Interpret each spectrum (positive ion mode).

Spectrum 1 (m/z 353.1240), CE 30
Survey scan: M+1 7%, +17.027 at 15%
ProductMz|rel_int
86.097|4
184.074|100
Unknown. Elutes at 9.0 min.

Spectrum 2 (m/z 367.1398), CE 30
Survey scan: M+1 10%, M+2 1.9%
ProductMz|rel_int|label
86.097|4|C5H12N+
104.107|40|C5H14NO+
184.074|100|C5H15NO4P+
367.140|9|C10H29N2O8P2+ precursor
The ion is C10H29N2O8P2+. Another ion of the same compound would help confirm this. Estimated probability 0.98. Elutes at 9.0 min.

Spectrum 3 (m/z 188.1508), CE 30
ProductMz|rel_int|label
72.081|100|C4H10N+
100.076|67|C5H10NO+ (loss of C2H8N4)
117.102|15|C5H13N2O+ (loss of C2H5N3)
128.118|6|C6H14N3+ (loss of CH4N2O)
129.102|11|C6H13N2O+ (loss of CH5N3)
154.098|8|
171.125|6|C7H15N4O+ (loss of NH3)
171.149|38|
188.151|40|C7H18N5O+ precursor
Ion C7H18N5O+, likely [M+H]+ of C7H17N5O; structure open. Likely class: Carboxylic acids and derivatives. Estimated probability 0.98. Elutes at 9.0 min.
Ranked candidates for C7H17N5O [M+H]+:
- N=C(N)NCCCCNC(=O)CN (in silico) (5%)
- N=C(N)NCC(=O)NCCCCN (in silico) (5%)
- not listed (90%)

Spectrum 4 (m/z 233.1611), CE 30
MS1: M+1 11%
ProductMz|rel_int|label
60.056|19|
70.065|21|C4H8N+
72.081|14|C4H10N+
112.087|11|C5H10N3+
114.092|18|C6H12NO+
114.103|65|C5H12N3+
131.129|16|C5H15N4+
138.091|7|C8H12NO+ (loss of CH9N3O2)
144.102|7|C7H14NO2+ (loss of C2H7N3O)
173.140|62|C7H17N4O+ (loss of C2H4O2)
174.113|41|C8H16NO3+ (loss of CH5N3)
197.140|39|C9H17N4O+ (loss of 2 H2O)
203.151|23|C8H19N4O2+ (loss of CH2O)
233.161|100|C9H21N4O3+ precursor
Ion C9H21N4O3+, likely [M+H]+ of C9H20N4O3; structure open. Estimated probability 0.93. Elutes at 9.0 min.
Ranked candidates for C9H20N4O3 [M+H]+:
- N=C(N)NCCCCNC(=O)CC(O)CO (in silico) (21%)
- not listed (79%)

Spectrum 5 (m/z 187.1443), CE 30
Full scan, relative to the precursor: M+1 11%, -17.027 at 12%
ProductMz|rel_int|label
58.065|6|C3H8N+
84.081|24|C5H10N+
87.100|2|
127.123|35|C7H15N2+ (loss of C2H4O2)
130.086|7|C6H12NO2+ (loss of C3H7N)
142.086|7|C7H12NO2+ (loss of C2H7N)
170.118|37|C9H16NO2+ (loss of NH3)
187.144|100|C9H19N2O2+ precursor
Ion C9H19N2O2+, likely [M+H]+ of C9H18N2O2; structure open. Estimated probability 0.96. Elutes at 9.0 min.
Ranked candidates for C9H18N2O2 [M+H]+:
- 2-[1-(3-aminopropyl)pyrrolidin-2-yl]acetic acid, NCCCN1CCCC1CC(=O)O (44%)
- not listed (56%)

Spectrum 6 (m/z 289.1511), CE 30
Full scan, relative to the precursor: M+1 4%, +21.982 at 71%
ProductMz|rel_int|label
60.056|7|
70.065|40|C4H8N+
72.081|6|C4H10N+
112.087|15|C5H10N3+
114.103|12|C5H12N3+
131.129|6|C5H15N4+
150.092|2|C9H12NO+
168.102|10|C9H14NO2+
198.088|5|C8H12N3O3+ (loss of C3H9NO2)
212.091|3|
227.150|20|C10H19N4O2+ (loss of CH2O3)
230.103|8|C10H16NO5+ (loss of CH5N3)
272.124|7|C11H18N3O5+ (loss of NH3)
289.151|100|C11H21N4O5+ precursor
Ion C11H21N4O5+, likely [M+H]+ of C11H20N4O5; structure open. Estimated probability 0.87. Elutes at 9.0 min.

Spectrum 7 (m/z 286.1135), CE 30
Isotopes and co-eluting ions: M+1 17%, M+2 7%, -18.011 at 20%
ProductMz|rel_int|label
57.034|21|C3H5O+
75.044|31|C3H7O2+
85.029|7|C4H5O2+
93.055|100|C3H9O3+
124.040|26|
141.018|59|C6H5O4+
159.029|8|C6H7O5+
251.076|13|C9H15O8+ (loss of H2O + NH3)
The ion is C9H20NO9+. Estimated probability 0.99. Elutes at 9.0 min.

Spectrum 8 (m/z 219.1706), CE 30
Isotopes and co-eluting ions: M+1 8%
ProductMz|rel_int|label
72.081|5|C4H10N+
84.045|3|C4H6NO+
84.081|60|C5H10N+
90.055|4|C3H8NO2+
90.092|13|C4H12NO+
95.049|4|C6H7O+
130.050|4|
130.086|60|C6H12NO2+ (loss of C4H11NO)
141.001|8|
156.066|12|
156.139|5|C9H18NO+ (loss of CH5NO2)
174.149|9|C9H20NO2+ (loss of CH3NO)
201.160|6|C10H21N2O2+ (loss of H2O)
219.171|100|C10H23N2O3+ precursor
Ion C10H23N2O3+, likely [M+H]+ of C10H22N2O3; structure open. Likely class: Carboxylic acids and derivatives. Estimated probability 0.99. Elutes at 9.0 min.
Ranked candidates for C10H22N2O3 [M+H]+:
- CCC(O)CNCCCCC(N)C(=O)O (in silico) (5%)
- CC(O)C(C)NCCCCC(N)C(=O)O (in silico) (4%)
- NC(CCCCNCCCCO)C(=O)O (in silico) (3%)
- not listed (88%)

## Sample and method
Organism: Arabidopsis thaliana
Instrument: Thermo Q Exactive HF hybrid Orbitrap
Material: plant tissue
Method: HILIC amide, positive mode
Title: Arabidopsis Nit1 knockout metabolomics
Repository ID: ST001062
